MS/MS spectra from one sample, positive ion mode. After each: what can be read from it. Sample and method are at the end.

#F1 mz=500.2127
strong (>30%): 465.1752 [C23H29O10+ (H2O + NH3 lost)] 447.1646 [C23H27O9+ (2 H2O + NH3 lost)] 483.1855 [C23H31O11+ (NH3 lost)] 451.1595 [C22H27O10+ (CH7NO lost)] 465.1384 433.1489 [C22H25O9+ (CH9NO2 lost)] 405.1542 [C21H25O8+ (C2H9NO3 lost)] 451.1231 419.1696 [C22H27O8+ (CH7NO3 lost)] 387.1436 [C21H23O7+] 447.2010 465.2112 437.1802 [C22H29O9+ (CH5NO2 lost)]
medium (5-30%): 405.1187 419.1333 [C21H23O9+ (C2H11NO2 lost)] 437.1434 [C21H25O10+ (C2H9NO lost)] 415.1388 [C22H23O8+ (CH11NO3 lost)] 483.1498
Result: Likely formula C23H30O11 ([M+NH4]+, ion C23H34NO11+). Confidence 0.99. Retention time: 5.9 min.

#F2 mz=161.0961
strong (>30%): 161.0960 [C11H13O+ (precursor)] 105.0696 [C8H9+ (C3H4O lost)] 133.1010 [C10H13+ (CO lost)]
medium (5-30%): 91.0540 [C7H7+ (C4H6O lost)] 119.0853 [C9H11+ (C2H2O lost)] 133.0646 [C9H9O+ (C2H4 lost)] 79.0539 [C6H7+ (C5H6O lost)] 143.0853 [C11H11+ (H2O lost)] 115.0540 [C9H7+ (C2H6O lost)] 146.0725 [C10H10O+•] 117.0696 [C9H9+ (C2H4O lost)] 128.0618 [C10H8+•] 55.0177 [C3H3O+] 131.0854 [C10H11+ (CH2O lost)] 103.0540 [C8H7+ (C3H6O lost)] 107.0489 [C7H7O+ (C4H6 lost)] 55.0541 [C4H7+] 95.0489 [C6H7O+ (C5H6 lost)]
Result: The ion is C11H13O+. Confidence 1.00. Retention time: 6.0 min.

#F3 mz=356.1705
strong (>30%): 254.1385 [C13H20NO4+] 296.1491 [C15H22NO5+ (C2H4O2 lost)] 222.1123 [C12H16NO3+] 162.0913 [C10H12NO+] 324.1439 [C16H22NO6+ (CH4O lost)] 194.1175 [C11H16NO2+] 339.1432 [C17H23O7+ (NH3 lost)] 321.1330 [C17H21O6+ (H2O + NH3 lost)]
medium (5-30%): 236.1279 [C13H18NO3+] 264.1227 [C14H18NO4+ (C3H8O3 lost)] 293.1381 [C16H21O5+ (CH5NO2 lost)] 279.1225 [C15H19O5+ (C2H7NO2 lost)] 261.1120 [C15H17O4+ (C2H9NO3 lost)] 190.0860 [C11H12NO2+] 250.1073 [C13H16NO4+] 307.1172 [C16H19O6+ (CH7NO lost)] 275.1277 [C16H19O4+ (CH7NO3 lost)] 289.1070 [C16H17O5+ (CH9NO2 lost)]
Result: The ion is C17H26NO7+. Confidence 1.00. Retention time: 6.0 min.

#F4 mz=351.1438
strong (>30%): 351.1431 [C18H23O7+ (precursor)] 273.1119 [C16H17O4+ (C2H6O3 lost)] 291.1223 [C16H19O5+ (C2H4O2 lost)] 231.1013 [C14H15O3+] 245.1169 [C15H17O3+] 333.1330 [C18H21O6+ (H2O lost)] 259.0962 [C15H15O4+ (C3H8O3 lost)] 305.1380 [C17H21O5+ (CH2O2 lost)] 203.1063 [C13H15O2+] 213.0908 [C14H13O2+] 227.1064 [C15H15O2+] 217.0857 [C13H13O3+] 319.1173 [C17H19O6+ (CH4O lost)] 185.0959 [C13H13O+]
medium (5-30%): 173.0958 [C12H13O+] 199.0751 [C13H11O2+] 287.1274 [C17H19O4+ (CH2O2 + H2O lost)] 217.1219 [C14H17O2+]
Result: The ion is C18H23O7+. Confidence 1.00. Retention time: 6.0 min.

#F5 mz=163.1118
strong (>30%): 163.1117 [C11H15O+ (precursor)] 91.0540 [C7H7+ (C4H8O lost)] 135.0803 [C9H11O+ (C2H4 lost)] 79.0540 [C6H7+ (C5H8O lost)] 105.0697 [C8H9+ (C3H6O lost)] 107.0854 [C8H11+ (C3H4O lost)] 117.0697 [C9H9+ (C2H6O lost)] 93.0697 [C7H9+ (C4H6O lost)] 145.1010 [C11H13+ (H2O lost)] 121.1010 [C9H13+ (C2H2O lost)] 121.0646 [C8H9O+ (C3H6 lost)]
medium (5-30%): 119.0854 [C9H11+ (C2H4O lost)] 107.0489 [C7H7O+ (C4H8 lost)] 95.0489 [C6H7O+ (C5H8 lost)] 55.0177 [C3H3O+] 135.1167 [C10H15+ (CO lost)] 115.0540 [C9H7+ (C2H8O lost)] 81.0696 [C6H9+ (C5H6O lost)]
Result: The ion is C11H15O+. Confidence 1.00. Retention time: 6.0 min.

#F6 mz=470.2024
strong (>30%): 435.1649 [C22H27O9+ (H2O + NH3 lost)] 453.1754 [C22H29O10+ (NH3 lost)] 421.1496 [C21H25O9+ (CH7NO lost)] 417.1541 [C22H25O8+ (2 H2O + NH3 lost)] 375.1438 [C20H23O7+ (C2H9NO3 lost)] 435.2009 407.1696 [C21H27O8+ (CH5NO2 lost)] 403.1389 [C21H23O8+ (CH9NO2 lost)] 470.2000 [C22H32NO10+ (precursor)] 389.1595 [C21H25O7+ (CH7NO3 lost)] 357.1334 [C20H21O6+]
medium (5-30%): 453.1392 329.1382 [C19H21O5+] 315.1225 417.1904 435.1294 407.1342 [C20H23O9+ (C2H9NO lost)] 393.1539 [C20H25O8+ (C2H7NO2 lost)]
Result: Likely formula C22H28O10 ([M+NH4]+, ion C22H32NO10+). Confidence 0.98. Retention time: 5.9 min.

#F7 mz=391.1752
strong (>30%): 391.1755 [C21H27O7+ (precursor)] 373.1648 [C21H25O6+ (H2O lost)] 313.1434 [C19H21O4+ (C2H6O3 lost)] 299.1276 [C18H19O4+ (C3H8O3 lost)] 331.1541 [C19H23O5+ (C2H4O2 lost)] 285.1118 [C17H17O4+]
medium (5-30%): 359.1097 345.1695 [C20H25O5+ (CH2O2 lost)] 331.1169 [C18H19O6+ (C3H8O lost)] 313.1068 [C18H17O5+ (C3H10O2 lost)] 359.1502 285.1485 [C18H21O3+] 271.1327 [C17H19O3+] 271.0962 [C16H15O4+] 239.1064 [C16H15O2+] 257.1169 [C16H17O3+] 327.1590 [C20H23O4+ (CH2O2 + H2O lost)] 225.0908 [C15H13O2+]
Result: The ion is C21H27O7+. Confidence 0.95. Retention time: 6.0 min.

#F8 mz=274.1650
strong (>30%): 179.1065 [C11H15O2+ (C2H9NO3 lost)] 225.1119 [C12H17O4+ (CH7NO lost)] 207.1014 [C12H15O3+ (CH9NO2 lost)] 161.0959 [C11H13O+] 189.0908 [C12H13O2+ (CH11NO3 lost)]
medium (5-30%): 111.0438 [C6H7O2+] 197.1171 [C11H17O3+ (C2H7NO2 lost)] 133.1010 [C10H13+] 151.1115 [C10H15O+] 119.0853 [C9H11+] 147.0802 [C10H11O+]
weak (<5%): 171.0802 [C12H11O+] 107.0853 143.0853 109.0646 91.0540 165.0908 105.0697
Result: The ion is C13H24NO5+. Confidence 1.00. Retention time: 6.0 min.

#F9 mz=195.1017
strong (>30%): 135.0802 [C9H11O+ (C2H4O2 lost)] 195.1014 [C11H15O3+ (precursor)] 107.0853 [C8H11+ (C3H4O3 lost)] 121.0645 [C8H9O+ (C3H6O2 lost)] 93.0697 [C7H9+] 79.0540 [C6H7+] 149.0959 [C10H13O+ (CH2O2 lost)] 91.0540 [C7H7+] 165.0697
medium (5-30%): 131.0854 [C10H11+ (CH2O2 + H2O lost)] 180.0931 121.1009 [C9H13+ (C2H2O3 lost)] 135.0439 [C8H7O2+ (C3H8O lost)] 153.0908 [C9H13O2+ (C2H2O lost)] 163.0751 [C10H11O2+ (CH4O lost)] 107.0490 [C7H7O+ (C4H8O2 lost)] 95.0489 [C6H7O+] 167.0853
Result: The ion is C11H15O3+. Confidence 1.00. Retention time: 5.9 min.

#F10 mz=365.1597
strong (>30%): 365.1600 [C19H25O7+ (precursor)] 287.1276 [C17H19O4+ (C2H6O3 lost)] 245.1170 [C15H17O3+] 305.1382 [C17H21O5+ (C2H4O2 lost)] 347.1488 [C19H23O6+ (H2O lost)] 227.1064 [C15H15O2+] 259.1328 [C16H19O3+] 319.1537 [C18H23O5+ (CH2O2 lost)] 301.1432 [C18H21O4+ (CH2O2 + H2O lost)] 333.1337 [C18H21O6+ (CH4O lost)] 273.1119 [C16H17O4+ (C3H8O3 lost)] 241.1221 [C16H17O2+] 199.1115 [C14H15O+] 231.1016 [C14H15O3+] 305.1017 [C16H17O6+ (C3H8O lost)] 259.0963 [C15H15O4+] 315.1223 [C18H19O5+ (CH6O2 lost)] 217.0857 [C13H13O3+]
Result: The ion is C19H25O7+. Confidence 1.00. Retention time: 5.9 min.

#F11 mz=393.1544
strong (>30%): 393.1541 [C20H25O8+ (precursor)] 315.1225 [C18H19O5+ (C2H6O3 lost)] 375.1436 [C20H23O7+ (H2O lost)]
medium (5-30%): 273.1118 [C16H17O4+] 361.1285 [C19H21O7+ (CH4O lost)] 255.1014 [C16H15O3+] 333.1330 [C18H21O6+ (C2H4O2 lost)] 347.1484 [C19H23O6+ (CH2O2 lost)] 375.1801 287.1277 [C17H19O4+] 227.1063 [C15H15O2+] 297.1119 [C18H17O4+ (C2H8O4 lost)] 269.1168 [C17H17O3+] 301.1068 [C17H17O5+ (C3H8O3 lost)] 301.1434 [C18H21O4+ (C2H4O4 lost)] 241.0855 [C15H13O3+] 241.1220 [C16H17O2+] 245.1169 [C15H17O3+]
Result: The ion is C20H25O8+. Confidence 1.00. Retention time: 6.0 min.

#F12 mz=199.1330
strong (>30%): 121.1009 [C9H13+ (C2H6O3 lost)] 123.0802 [C8H11O+ (C3H8O2 lost)] 119.0853 [C9H11+ (C2H8O3 lost)] 97.0645 [C6H9O+] 163.1116 [C11H15O+ (2 H2O lost)] 93.0697 [C7H9+] 145.1009 [C11H13+ (3 H2O lost)]
medium (5-30%): 139.1115 [C9H15O+ (C2H4O2 lost)] 105.0697 [C8H9+ (C3H10O3 lost)] 181.1220 [C11H17O2+ (H2O lost)] 79.0540 [C6H7+] 95.0853 [C7H11+] 135.1166 [C10H15+ (CH2O2 + H2O lost)] 81.0696 [C6H9+] 91.0540 [C7H7+] 71.0489 [C4H7O+] 67.0540 [C5H7+] 143.0853
Result: Likely formula C11H18O3 ([M+H]+, ion C11H19O3+). Confidence 0.88. Retention time: 5.9 min.

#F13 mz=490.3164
strong (>30%): 490.3160 [C28H44NO6+ (precursor)] 110.0962 [C7H12N+]
medium (5-30%): 472.3056 [C28H42NO5+ (H2O lost)] 416.3158 [C26H42NO3+ (C2H2O3 lost)]
weak (<5%): 462.3214 [C27H44NO5+ (CO lost)] 454.2952 [C28H40NO4+ (2 H2O lost)] 444.3106 150.1275 332.2581
Result: The ion is C28H44NO6+. Confidence 1.00. Retention time: 6.0 min.
Candidates for C28H43NO6 [M+H]+, with the chance of each: Borrelidin, CC1CC(C)CC(C)C(O)C(C#N)=CC=CCC(C2CCCC2C(=O)O)OC(=O)CC(O)C(C)C1, p=14% | something else, p=86%

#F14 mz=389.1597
strong (>30%): 389.1600 [C21H25O7+ (precursor)] 329.1384 [C19H21O5+ (C2H4O2 lost)]
medium (5-30%): 371.1492 [C21H23O6+ (H2O lost)] 343.1541 [C20H23O5+ (CH2O2 lost)] 269.1170 [C17H17O3+] 283.1330 [C18H19O3+] 311.1279 [C19H19O4+ (C2H6O3 lost)] 357.1343 297.1121 [C18H17O4+ (C3H8O3 lost)] 329.1020 [C18H17O6+ (C3H8O lost)] 255.1014 [C16H15O3+] 325.1435 [C20H21O4+ (CH2O2 + H2O lost)] 227.1066 [C15H15O2+] 297.1487 [C19H21O3+ (C2H4O4 lost)] 265.1222 [C18H17O2+] 223.1115 [C16H15O+] 283.0965 [C17H15O4+] 255.1380 [C17H19O2+]
Result: The ion is C21H25O7+. Confidence 0.99. Retention time: 5.9 min.

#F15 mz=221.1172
strong (>30%): 221.1171 [C13H17O3+ (precursor)] 137.0959 [C9H13O+ (C4H4O2 lost)] 161.0960 [C11H13O+ (C2H4O2 lost)] 163.0752 [C10H11O2+ (C3H6O lost)] 105.0696 [C8H9+] 133.1010 [C10H13+ (C3H4O3 lost)] 161.0596 [C10H9O2+ (C3H8O lost)] 175.1116 [C12H15O+ (CH2O2 lost)] 119.0853 [C9H11+] 147.0802 [C10H11O+ (C3H6O2 lost)] 133.0646 [C9H9O+ (C4H8O2 lost)]
medium (5-30%): 95.0852 [C7H11+] 135.0802 [C9H11O+ (C4H6O2 lost)] 91.0539 [C7H7+] 193.1222 [C12H17O2+ (CO lost)] 85.0281 [C4H5O2+] 121.0646 [C8H9O+] 147.1166 [C11H15+ (C2H2O3 lost)]
Result: The ion is C13H17O3+. Confidence 1.00. Retention time: 6.0 min.
Candidates for C13H16O3 [M+H]+, with the chance of each: CC(=O)C=CC12OC1(C)C=CC(=O)C2(C)C, p=34% | something else, p=66%

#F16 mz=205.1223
strong (>30%): 205.1222 [C13H17O2+ (precursor)]
medium (5-30%): 187.1116 [C13H15O+ (H2O lost)] 145.1011 [C11H13+ (C2H4O2 lost)] 159.1168 [C12H15+ (CH2O2 lost)] 131.0855 [C10H11+ (C3H6O2 lost)] 69.0334 [C4H5O+] 117.0697 [C9H9+ (C4H8O2 lost)] 163.1116 [C11H15O+ (C2H2O lost)] 105.0698 [C8H9+]
weak (<5%): 145.0647 [C10H9O+ (C3H8O lost)] 144.0933 [C11H12+•] 135.1167 [C10H15+ (C3H2O2 lost)] 119.0854 [C9H11+ (C4H6O2 lost)] 177.1272 [C12H17O+ (CO lost)] 159.0804 [C11H11O+ (C2H6O lost)] 91.0541 [C7H7+] 121.1011 [C9H13+ (C4H4O2 lost)] 177.0908 [C11H13O2+ (C2H4 lost)]
Result: The ion is C13H17O2+. Confidence 1.00. Retention time: 5.9 min.

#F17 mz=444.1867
strong (>30%): 409.1487 [C20H25O9+ (H2O + NH3 lost)] 395.1332 [C19H23O9+ (CH7NO lost)] 377.1226 [C19H21O8+ (CH9NO2 lost)] 349.1278 [C18H21O7+ (C2H9NO3 lost)] 409.1848 427.1588 [C20H27O10+ (NH3 lost)] 367.1383 [C18H23O8+ (C2H7NO2 lost)] 391.1743 381.1537 [C19H25O8+ (CH5NO2 lost)] 391.1385 [C20H23O8+ (2 H2O + NH3 lost)] 317.1016 [C17H17O6+] 303.1221 [C17H19O5+] 331.1171 [C18H19O6+] 289.1065 377.1586 363.1430 [C19H23O7+ (CH7NO3 lost)]
medium (5-30%): 335.1116 [C17H19O7+] 321.1327 [C17H21O6+]
Result: Likely formula C20H26O10 ([M+NH4]+, ion C20H30NO10+). Confidence 0.95. Retention time: 6.0 min.

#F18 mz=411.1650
strong (>30%): 333.1332 [C18H21O6+ (C2H6O3 lost)] 273.1120 [C16H17O4+] 393.1546 [C20H25O8+ (H2O lost)] 259.0963 [C15H15O4+] 379.1396 287.1279 [C17H19O4+] 227.1064 [C15H15O2+] 361.1286 [C19H21O7+ (CH6O2 lost)] 315.1223 [C18H19O5+ (C2H8O4 lost)] 319.1173 [C17H19O6+ (C3H8O3 lost)] 301.1069 [C17H17O5+] 351.1442 [C18H23O7+ (C2H4O2 lost)] 231.1014 [C14H15O3+] 255.1013 245.1170 [C15H17O3+] 287.0912 205.0857 [C12H13O3+] 291.1227 [C16H19O5+]
Result: The ion is C20H27O9+. Confidence 1.00. Retention time: 6.0 min.

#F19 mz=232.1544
strong (>30%): 129.0909 [C7H13O2+] 155.1066 [C9H15O2+ (C2H7NO2 lost)]
medium (5-30%): 97.0646 [C6H9O+] 101.0960 [C6H13O+] 157.0859 [C8H13O3+ (C3H9NO lost)] 69.0698 [C5H9+] 215.1276 [C11H19O4+ (NH3 lost)] 113.0960 [C7H13O+] 95.0854 [C7H11+] 172.0755
weak (<5%): 165.0909 71.0490 197.1171
Result: The ion is C11H22NO4+. Confidence 1.00. Retention time: 5.9 min.

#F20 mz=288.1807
strong (>30%): 114.0911 [C6H12NO+] 224.1278 [C12H18NO3+ (C2H8O2 lost)] 96.0805 [C6H10N+] 256.1542 [C13H22NO4+ (CH4O lost)]
medium (5-30%): 165.0908 228.1592 [C12H22NO3+ (C2H4O2 lost)] 206.1173 [C12H16NO2+ (C2H10O3 lost)] 129.0908 [C7H13O2+] 69.0696 [C5H9+] 111.0438 [C6H7O2+] 146.1173 [C7H16NO2+] 163.0752 235.1326 [C14H19O3+ (2 H2O + NH3 lost)] 178.1223 [C11H16NO+] 181.0858 288.1801 [C14H26NO5+ (precursor)] 153.0907 [C9H13O2+] 253.1432 [C14H21O4+ (H2O + NH3 lost)]
Result: Likely formula C14H25NO5 ([M+H]+, ion C14H26NO5+). Confidence 0.96. Retention time: 5.9 min.
Candidates for C14H25NO5 [M+H]+, with the chance of each: COC(=O)CCCCCNC(=O)CCCCCC(=O)O (in silico), p=10% | COC(=O)CCCCCNC(=O)CCCCC(=O)OC (in silico), p=5% | something else, p=85%

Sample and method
Mass spectrometer: Orbitrap Fusion Lumos
Run details: material: algal extract mixed with marine dissolved organic matter; method: positive mode, MS2, Orbitrap Fusion Lumos
Project: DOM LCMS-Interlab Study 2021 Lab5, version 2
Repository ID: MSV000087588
